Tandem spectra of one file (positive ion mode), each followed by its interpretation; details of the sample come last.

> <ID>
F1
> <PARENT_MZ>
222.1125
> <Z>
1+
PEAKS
(56.9032,4.18)
(58.0653,49.22) [C3H8N+]
(59.0732,10.13)
(91.0653,9.75)
(107.0490,14.61) [C7H7O+]
(118.0411,18.49) [C8H6O+•]
(119.0490,42.21) [C8H7O+]
(135.0441,22.71) [C8H7O2+ (loss of C4H9NO)]
(163.0389,11.70) [C9H7O3+ (loss of C3H9N)]
(178.1228,29.10) [C11H16NO+ (loss of CO2)]
(222.1124,100.00) [C12H16NO3+ precursor]
ID: Ion formula C12H16NO3+; adduct and structure open. Confidence 1.00. RT 344 s.

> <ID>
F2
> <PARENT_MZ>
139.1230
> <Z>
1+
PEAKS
(96.0802,4.18) [C6H10N+ (loss of C2H5N)]
(98.0964,4.93) [C6H12N+ (loss of C2H3N)]
(111.0916,12.23) [C6H11N2+ (loss of C2H4)]
(116.9720,8.05)
(139.1229,100.00) [C8H15N2+ precursor]
ID: Ion formula C8H15N2+; adduct and structure open. Confidence 0.99. RT 335 s.

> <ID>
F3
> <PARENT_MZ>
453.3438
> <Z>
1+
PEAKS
(55.0544,10.90) [C4H7+]
(83.0855,10.16) [C6H11+]
(91.0630,6.12)
(100.1121,53.27) [C6H14N+]
(111.0437,4.76) [C6H7O2+]
(182.1542,21.26) [C11H20NO+]
(209.1658,20.83)
(210.1487,18.96) [C12H20NO2+]
(226.1921,7.50) [C12H24N3O+]
(326.2802,7.50) [C18H36N3O2+]
(348.8273,3.93)
(435.3319,19.78) [C24H43N4O3+ (loss of H2O)]
(443.6589,4.13)
(453.3427,100.00) [C24H45N4O4+ precursor]
ID: Ion formula C24H45N4O4+; adduct and structure open. Class: Lactams. Confidence 0.99. RT 256 s.

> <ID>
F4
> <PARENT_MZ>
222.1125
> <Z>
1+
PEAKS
(58.0653,60.79) [C3H8N+]
(117.8760,5.57)
(118.0413,15.03) [C8H6O+•]
(119.0493,56.93) [C8H7O+]
(135.0437,43.38) [C8H7O2+ (loss of C4H9NO)]
(163.0386,17.42) [C9H7O3+ (loss of C3H9N)]
(170.0569,7.52)
(178.1225,35.33) [C11H16NO+ (loss of CO2)]
(222.1120,100.00) [C12H16NO3+ precursor]
ID: Ion formula C12H16NO3+; adduct and structure open. Confidence 1.00. RT 333 s.

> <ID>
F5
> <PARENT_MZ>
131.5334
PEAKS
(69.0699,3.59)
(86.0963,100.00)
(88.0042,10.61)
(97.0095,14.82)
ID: Unknown. RT 335 s.

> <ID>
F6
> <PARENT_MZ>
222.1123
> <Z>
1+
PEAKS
(51.0026,4.24)
(55.9570,4.35)
(58.0654,48.19) [C3H8N+]
(59.0731,7.83)
(60.0808,6.13) [C3H10N+]
(91.0540,41.31) [C7H7+]
(91.0690,23.16)
(107.0491,8.33) [C7H7O+]
(107.9898,4.71)
(118.0414,14.95) [C8H6O+•]
(119.0491,45.87) [C8H7O+]
(135.0441,32.06) [C8H7O2+ (loss of C4H9NO)]
(163.0390,28.12) [C9H7O3+ (loss of C3H9N)]
(178.1228,26.86) [C11H16NO+ (loss of CO2)]
(222.1124,100.00) [C12H16NO3+ precursor]
ID: Ion formula C12H16NO3+; adduct and structure open. Confidence 1.00. RT 337 s.

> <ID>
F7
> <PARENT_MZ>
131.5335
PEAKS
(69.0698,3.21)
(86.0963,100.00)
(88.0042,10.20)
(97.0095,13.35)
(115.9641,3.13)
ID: Not annotated. RT 345 s.

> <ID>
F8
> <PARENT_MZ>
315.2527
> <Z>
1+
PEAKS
(51.0153,5.15)
(52.9536,5.60)
(55.0545,11.33) [C4H7+]
(58.0354,6.85)
(67.0542,7.48) [C5H7+]
(69.0699,31.30) [C5H9+]
(79.0540,8.99) [C6H7+]
(81.0698,28.37) [C6H9+]
(83.0489,6.88) [C5H7O+]
(93.0699,23.90) [C7H9+]
(93.1180,6.42)
(95.0855,10.80) [C7H11+]
(97.0647,18.73) [C6H9O+]
(97.1011,17.90) [C7H13+]
(99.9232,7.89)
(107.0854,13.29) [C8H11+]
(111.1173,7.45) [C8H15+]
(120.9588,6.94)
(121.1011,50.24) [C9H13+]
(139.1116,51.03) [C9H15O+]
(141.0419,8.28)
(203.1278,100.00) [C10H19O4+]
(240.2423,7.60)
(259.1892,50.20) [C14H27O4+ (piece *OC(=O)CCCCCCCCC(=O)OCCCC)]
ID: Putatively Dibutyl sebacate (C18H34O4, [M+H]+): CCCCOC(=O)CCCCCCCCC(=O)OCCCC. RT 274 s.

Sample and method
Source: Mus musculus
Acquired on: Q Exactive
Material: feces
Extract: 70% methanol
Genotype: Baat knockout
Study: BAAT knockout mouse metabolome
Keywords: Mouse, bile acid, BAAT
Repository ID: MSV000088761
